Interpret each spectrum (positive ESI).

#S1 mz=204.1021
Dominant [above 30% of base peak]	147.044 [C9H7O2+ (loss of C3H7N)] 204.102 [precursor]
Intermediate [5-30%]	148.047
Minor [below 5%]	119.049
Identity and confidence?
Composition C12H14NO2+; not identified further. Retention 1.2 min.

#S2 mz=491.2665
Dominant [above 30% of base peak]	265.086 [C17H13O3+] 462.239 [C27H32N3O4+ (loss of CH3N)] 491.266 [precursor]
Intermediate [5-30%]	84.081 [C5H10N+] 98.096 [C6H12N+] 110.096 [C7H12N+] 155.118 [C8H15N2O+] 198.160 [C10H20N3O+] 463.243 474.239 [C28H32N3O4+ (loss of NH3)]
Annotation?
C28H35N4O4+; most likely C28H34N4O4 as [M+H]+. No structure assigned. Retention 1.9 min.

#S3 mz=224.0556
Dominant [above 30% of base peak]	138.055 [C7H8NO2+ (loss of C3H2O3)] 166.050 [C8H8NO3+ (loss of C2H2O2)] 194.008 196.060 [C9H10NO4+ (loss of CO)] 209.032 [C9H7NO5+•] 224.055 [precursor]
Intermediate [5-30%]	105.034 [C7H5O+] 124.039 [C6H6NO2+] 153.042 [C7H7NO3+•] 181.037 [C8H7NO4+•]
Annotation?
Ion formula probably C10H10NO5+. Retention 1.8 min.

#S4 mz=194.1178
Dominant [above 30% of base peak]	135.044 [C8H7O2+ (loss of C3H9N)] 194.118 [precursor]
Intermediate [5-30%]	107.049 [C7H7O+ (loss of C4H9NO)] 136.048 139.063 140.071 [C7H10NO2+ (loss of C4H6)] 150.055 [C8H8NO2+ (loss of C3H8)] 166.050 178.050
Minor [below 5%]	123.044 [C7H7O2+ (loss of C4H9N)]
What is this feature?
Composition C11H16NO2+; not identified further. Retention 1.5 min.

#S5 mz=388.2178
Dominant [above 30% of base peak]	103.075 [C5H11O2+] 209.138 [C9H21O5+]
Intermediate [5-30%]	85.029 [C4H5O2+] 89.060 [C4H9O2+] 133.086 [C6H13O3+] 147.102 [C7H15O3+] 182.047 210.142
Minor [below 5%]	86.097 177.114
What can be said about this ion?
C15H34NO10+; most likely C15H30O10 as [M+NH4]+. No structure assigned. Likely class: Organooxygen compounds. Retention 1.3 min.
Structure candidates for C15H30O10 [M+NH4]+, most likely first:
  COCCOCCOCCOCCOC1OC(CO)C(O)C(O)C1O (in silico) 0.22
  something else 0.78

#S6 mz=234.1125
Dominant [above 30% of base peak]	177.055 [C10H9O3+ (loss of C3H7N)] 234.112 [precursor]
Intermediate [5-30%]	145.028 [C9H5O2+ (loss of C4H11NO)] 178.058
Minor [below 5%]	176.071 219.089
Best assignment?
Composition C13H16NO3+; not identified further. Retention 1.6 min.

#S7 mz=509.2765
Dominant [above 30% of base peak]	112.112 [C7H14N+] 129.139 [C7H17N2+] 364.118 [C21H18NO5+] 509.276 [precursor]
Intermediate [5-30%]	84.081 [C5H10N+] 155.118 [C8H15N2O+] 307.059 [C18H11O5+] 365.121 435.192 [C25H27N2O5+ (loss of C3H10N2)] 492.250 [C28H34N3O5+ (loss of NH3)]
Identity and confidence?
C28H37N4O5+; most likely C28H36N4O5 as [M+H]+. No structure assigned. Retention 1.7 min.

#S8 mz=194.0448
Dominant [above 30% of base peak]	110.060 [C6H8NO+ (loss of C3O3)] 166.050 [C8H8NO3+ (loss of CO)] 194.045 [precursor]
Intermediate [5-30%]	95.049 [C6H7O+ (loss of C3HNO3)] 122.060 [C7H8NO+ (loss of C2O3)] 149.047 [C8H7NO2+•] 150.055 [C8H8NO2+ (loss of CO2)] 151.026 [C7H5NO3+•] 167.053 178.050
What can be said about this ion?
Composition C9H8NO4+; not identified further. Retention 2.0 min.

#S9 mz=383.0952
Dominant [above 30% of base peak]	185.042 [C6H10NaO5+] 204.102 221.042 [C9H10NaO5+] 383.094 [precursor]
Intermediate [5-30%]	147.046 186.048 222.049
Minor [below 5%]	136.063 185.119 205.107
What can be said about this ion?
C15H20NaO10+; most likely C15H20O10 as [M+Na]+. No structure assigned. Retention 1.3 min.
Structure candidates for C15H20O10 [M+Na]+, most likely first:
  Benzoic acid + 1O, 2MeO, O-Hex, COc1cc(C(=O)OC2OC(CO)C(O)C(O)C2O)cc(OC)c1O 0.07
  Glucosyringic acid, COc1cc(C(=O)O)cc(OC)c1OC1OC(CO)C(O)C(O)C1O 0.06
  something else 0.87

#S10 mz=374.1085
Dominant [above 30% of base peak]	166.050 [C8H8NO3+] 194.045 [C9H8NO4+]
Intermediate [5-30%]	95.049 [C6H7O+] 110.060 [C6H8NO+] 123.044 138.055 [C7H8NO2+] 167.053 195.048 212.055 [C9H10NO5+]
Minor [below 5%]	122.060 [C7H8NO+]
Annotation?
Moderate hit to DIMBOA + O-Hex, OC1C(OC2Oc3cc(OC)ccc3N(O)C2=O)OC(CO)C(O)C1O; C15H19NO10 as [M+H]+. The formula is firmer than the structure. Retention 1.8 min.

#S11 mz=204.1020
Dominant [above 30% of base peak]	147.044 [C9H7O2+ (loss of C3H7N)] 204.102 [precursor]
Intermediate [5-30%]	148.047
Minor [below 5%]	119.049
Identity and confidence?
Composition C12H14NO2+; not identified further. Retention 1.3 min.

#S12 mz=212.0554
Dominant [above 30% of base peak]	110.060 [C6H8NO+] 166.050 [C8H8NO3+ (loss of CH2O2)] 194.045 [C9H8NO4+ (loss of H2O)]
Intermediate [5-30%]	95.049 [C6H7O+] 122.060 [C7H8NO+ (loss of C2H2O4)] 123.044 [C7H7O2+ (loss of C2H3NO3)] 138.055 [C7H8NO2+ (loss of C2H2O3)] 151.026 167.053 195.048
What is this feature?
Composition C9H10NO5+; not identified further. Retention 2.0 min.

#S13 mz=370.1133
Dominant [above 30% of base peak]	162.055 [C9H8NO2+] 190.050 [C10H8NO3+] 208.061 [C10H10NO4+]
Intermediate [5-30%]	85.028 [C4H5O2+] 87.044 [C4H7O2+] 97.028 [C5H5O2+] 105.055 [C4H9O3+] 163.059 209.081 [C11H13O4+]
Minor [below 5%]	127.041
What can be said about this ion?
C16H20NO9+; most likely C16H19NO9 as [M+H]+. No structure assigned. Likely class: Indoles and derivatives. Retention 1.3 min.
Structure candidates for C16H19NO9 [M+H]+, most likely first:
  7-hydroxy-2-oxindole-3-acetic acid beta-glucoside, O=C(O)CC1C(=O)Nc2c(OC3OC(CO)C(O)C(O)C3O)cccc21 0.15
  something else 0.85

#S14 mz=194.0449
Dominant [above 30% of base peak]	166.050 [C8H8NO3+ (loss of CO)] 177.055
Intermediate [5-30%]	95.049 [C6H7O+ (loss of C3HNO3)] 110.060 [C6H8NO+ (loss of C3O3)] 123.044 [C7H7O2+ (loss of C2HNO2)] 135.044 [C8H7O2+ (loss of CHNO2)] 138.055 [C7H8NO2+ (loss of C2O2)] 145.028 167.053
Minor [below 5%]	122.060 [C7H8NO+ (loss of C2O3)]
Best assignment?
Composition C9H8NO4+; not identified further. May be an in-source fragment. Retention 1.9 min.

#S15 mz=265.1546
Dominant [above 30% of base peak]	120.081 [C8H10N+] 147.044 [C9H7O2+] 166.086 [C9H12NO2+ (loss of C5H9NO)] 177.055 [C10H9O3+ (loss of C4H12N2)] 204.102 [C12H14NO2+ (loss of C2H7NO)] 265.155 [precursor]
Intermediate [5-30%]	105.033 [C7H5O+] 145.028 [C9H5O2+] 167.092 178.059
Best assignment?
C14H21N2O3+; most likely C14H20N2O3 as [M+H]+. No structure assigned. Likely class: Carboxylic acids and derivatives. Retention 1.7 min.

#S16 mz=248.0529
Dominant [above 30% of base peak]	85.029 [C4H5O2+] 111.044 [C6H7O2+] 124.087 127.039 [C6H7O3+]
Intermediate [5-30%]	84.960 85.066 [C5H9O+] 86.097 97.029 [C5H5O2+] 201.010 216.031
Which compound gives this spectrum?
C10H11NNaO5+; most likely C10H11NO5 as [M+Na]+. No structure assigned. Another ion of the same compound would help confirm this. Retention 1.5 min.

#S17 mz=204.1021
Dominant [above 30% of base peak]	147.044 [C9H7O2+ (loss of C3H7N)] 204.102 [precursor]
Intermediate [5-30%]	148.047
Minor [below 5%]	119.049
Best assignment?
Composition C12H14NO2+; not identified further. Retention 1.4 min.

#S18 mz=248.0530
Dominant [above 30% of base peak]	124.087 147.044 [C9H7O2+]
Intermediate [5-30%]	85.029 [C4H5O2+] 97.029 [C5H5O2+] 112.112 119.051 127.039 [C6H7O3+] 129.139 148.049 204.105
What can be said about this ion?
C10H11NNaO5+; most likely C10H11NO5 as [M+Na]+. No structure assigned. Another ion of the same compound would help confirm this. Retention 1.6 min.

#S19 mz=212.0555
Dominant [above 30% of base peak]	166.050 [C8H8NO3+ (loss of CH2O2)] 194.045 [C9H8NO4+ (loss of H2O)]
Intermediate [5-30%]	95.049 [C6H7O+] 110.060 [C6H8NO+] 122.060 [C7H8NO+ (loss of C2H2O4)] 123.044 [C7H7O2+ (loss of C2H3NO3)] 138.055 [C7H8NO2+ (loss of C2H2O3)] 167.053 167.070 195.048
What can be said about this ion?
Composition C9H10NO5+; not identified further. Likely class: Benzoxazines. Retention 1.8 min.

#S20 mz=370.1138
Dominant [above 30% of base peak]	162.055 [C9H8NO2+] 190.050 [C10H8NO3+] 208.060 [C10H10NO4+]
Intermediate [5-30%]	85.029 [C4H5O2+] 163.058 209.079
Minor [below 5%]	97.028 [C5H5O2+] 127.039 [C6H7O3+] 204.066 [C11H10NO3+] 209.063
What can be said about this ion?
C16H20NO9+; most likely C16H19NO9 as [M+H]+. No structure assigned. Likely class: Indoles and derivatives. Retention 1.4 min.
Structure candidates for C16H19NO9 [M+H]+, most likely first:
  7-hydroxy-2-oxindole-3-acetic acid beta-glucoside, O=C(O)CC1C(=O)Nc2c(OC3OC(CO)C(O)C(O)C3O)cccc21 0.15
  something else 0.85

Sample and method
Sample origin: Zea mays with Bacillus subtilis
MS platform: Q-Exactive
Preparation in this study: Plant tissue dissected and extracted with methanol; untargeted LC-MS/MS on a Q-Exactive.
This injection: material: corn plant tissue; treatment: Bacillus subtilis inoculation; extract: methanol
Data set: Corn-Bacillus Interaction V
Repository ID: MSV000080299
